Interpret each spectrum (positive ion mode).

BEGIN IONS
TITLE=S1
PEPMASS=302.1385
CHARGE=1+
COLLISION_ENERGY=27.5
302.1386 999 precursor
216.1019 528 C13H14NO2+ (loss of C4H6O2)
87.0447 425 C4H7O2+
287.0786 281
185.0836 261 C12H11NO+•
271.1203 172 C16H17NO3+•
284.0928 68
58.0661 64 C3H8N+
258.0771 63 C14H12NO4+ (loss of C3H8)
99.0446 45 C5H7O2+
END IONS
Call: The ion is C17H20NO4+.

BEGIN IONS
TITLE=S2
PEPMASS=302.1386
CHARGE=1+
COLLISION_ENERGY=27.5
257.0807 999 C15H13O4+ (loss of C2H7N)
242.0572 281 C14H10O4+•
302.1389 241 precursor
116.0710 112 C5H10NO2+
98.0606 89 C5H8NO+
181.0647 32
86.0965 28
70.0655 24
END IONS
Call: The ion is C17H20NO4+.

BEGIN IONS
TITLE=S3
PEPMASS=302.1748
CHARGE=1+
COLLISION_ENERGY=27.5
302.1747 999 precursor
221.0963 167 C16H13O+ (loss of C2H11NO2)
253.1225 160 C17H17O2+ (loss of CH7NO)
227.1068 116 C15H15O2+ (loss of C3H9NO)
193.1013 104 C15H13+
70.0660 100 C4H8N+
58.0661 88 C3H8N+
190.0857 82 C11H12NO2+
271.1325 73 C17H19O3+ (loss of CH5N)
86.0970 66 C5H12N+
END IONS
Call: Ion C18H24NO3+, likely [M+H]+ of C18H23NO3; structure open.

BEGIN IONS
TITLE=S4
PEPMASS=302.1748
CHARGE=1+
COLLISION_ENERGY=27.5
302.1747 999 precursor
253.1222 177 C17H17O2+ (loss of CH7NO)
221.0960 156 C16H13O+ (loss of C2H11NO2)
227.1065 111 C15H15O2+ (loss of C3H9NO)
193.1010 102 C15H13+
58.0661 77 C3H8N+
175.0751 70 C11H11O2+
190.0858 68 C11H12NO2+
284.1639 68 C18H22NO2+ (loss of H2O)
271.1324 67 C17H19O3+ (loss of CH5N)
END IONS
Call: Ion C18H24NO3+, likely [M+H]+ of C18H23NO3; structure open.

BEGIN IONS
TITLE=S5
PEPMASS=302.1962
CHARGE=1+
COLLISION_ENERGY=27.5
302.1963 999 precursor
116.0710 879 C5H10NO2+
98.0606 690 C5H8NO+
87.0447 293 C4H7O2+
112.0761 292 C6H10NO+
70.0659 199 C4H8N+
86.0607 194 C4H8NO+
86.0972 124 C5H12N+
163.1116 122 C11H15O+
140.0703 72 C7H10NO2+
END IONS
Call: Ion C15H28NO5+, likely [M+H]+ of C15H27NO5; structure open.

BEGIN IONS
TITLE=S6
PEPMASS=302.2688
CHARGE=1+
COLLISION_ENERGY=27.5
302.2690 999 precursor
256.2634 907 C16H34NO+ (loss of CH2O2)
88.0763 392 C4H10NO+
57.0708 91 C4H9+
102.0917 75 C5H12NO+
134.0809 72 C5H12NO3+
70.0659 61 C4H8N+
71.0863 60 C5H11+
284.2583 21
END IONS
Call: Ion C17H36NO3+, likely [M+H]+ of C17H35NO3; structure open. Class: Carboxylic acids and derivatives.

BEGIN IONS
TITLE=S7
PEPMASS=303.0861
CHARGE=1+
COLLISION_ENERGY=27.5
219.0652 999 C12H11O4+ (loss of C4H4O2)
303.0860 402 precursor
97.0289 390 C5H5O2+
285.2211 83
137.0602 75 C8H9O2+
201.0551 51 C12H9O3+
191.0708 47 C11H11O3+
81.0708 46 C6H9+
133.1016 45
211.0764 40 C14H11O2+ (loss of C2H4O4)
END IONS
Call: The ion is C16H15O6+.

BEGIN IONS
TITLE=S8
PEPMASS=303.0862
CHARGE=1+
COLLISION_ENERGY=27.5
219.0652 999 C12H11O4+ (loss of C4H4O2)
303.0860 424 precursor
97.0290 387 C5H5O2+
137.0596 49 C8H9O2+
191.0703 48 C11H11O3+
201.0542 43 C12H9O3+
173.0598 37
204.0418 35
END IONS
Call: The ion is C16H15O6+.

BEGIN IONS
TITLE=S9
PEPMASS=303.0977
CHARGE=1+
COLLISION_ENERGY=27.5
257.0921 999 C14H13N2O3+ (loss of CH2O2)
303.0976 570 precursor
256.0602 191 C14H10NO4+ (loss of CH5NO)
228.0655 93 C13H10NO3+ (loss of C2H5NO2)
285.0873 81 C15H13N2O4+ (loss of H2O)
216.0659 21
END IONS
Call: Ion C15H15N2O5+, likely [M+H]+ of C15H14N2O5; structure open.

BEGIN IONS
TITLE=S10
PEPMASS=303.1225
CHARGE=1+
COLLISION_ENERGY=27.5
181.0495 999 C9H9O4+
285.1122 375 C17H17O4+ (loss of H2O)
91.0548 260 C7H7+
153.0546 233 C8H9O3+
105.0703 193 C8H9+
225.0910 130 C15H13O2+ (loss of C2H6O3)
267.1005 95
173.0598 92 C11H9O2+
83.0135 88 C4H3O2+
145.0652 67 C10H9O+
END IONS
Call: The ion is C17H19O5+.

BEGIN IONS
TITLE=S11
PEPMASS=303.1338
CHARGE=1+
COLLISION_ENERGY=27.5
188.0706 999 C11H10NO2+
146.0601 933 C9H8NO+
132.0809 458 C9H10N+
303.1338 438 precursor
144.0809 378 C10H10N+
99.0446 275 C5H7O2+
257.1285 221 C15H17N2O2+ (loss of CH2O2)
172.0600 138 C7H10NO4+
126.0551 124 C6H8NO2+
171.0918 120 C11H11N2+
END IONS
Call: Ion C16H19N2O4+, likely [M+H]+ of C16H18N2O4; structure open. Class: Carboxylic acids and derivatives.

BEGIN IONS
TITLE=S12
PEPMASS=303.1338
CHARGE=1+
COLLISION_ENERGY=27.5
303.1339 999 precursor
217.0971 490 C12H13N2O2+ (loss of C4H6O2)
87.0447 99 C4H7O2+
285.1248 41 C16H17N2O3+ (loss of H2O)
140.0707 19
257.0431 17
205.1048 16
153.0184 15
267.1126 15
121.0652 14
END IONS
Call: Ion C16H19N2O4+, likely [M+H]+ of C16H18N2O4; structure open.

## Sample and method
Study organism: Coptis chinensis
Mass spectrometer: Q Exactive
Data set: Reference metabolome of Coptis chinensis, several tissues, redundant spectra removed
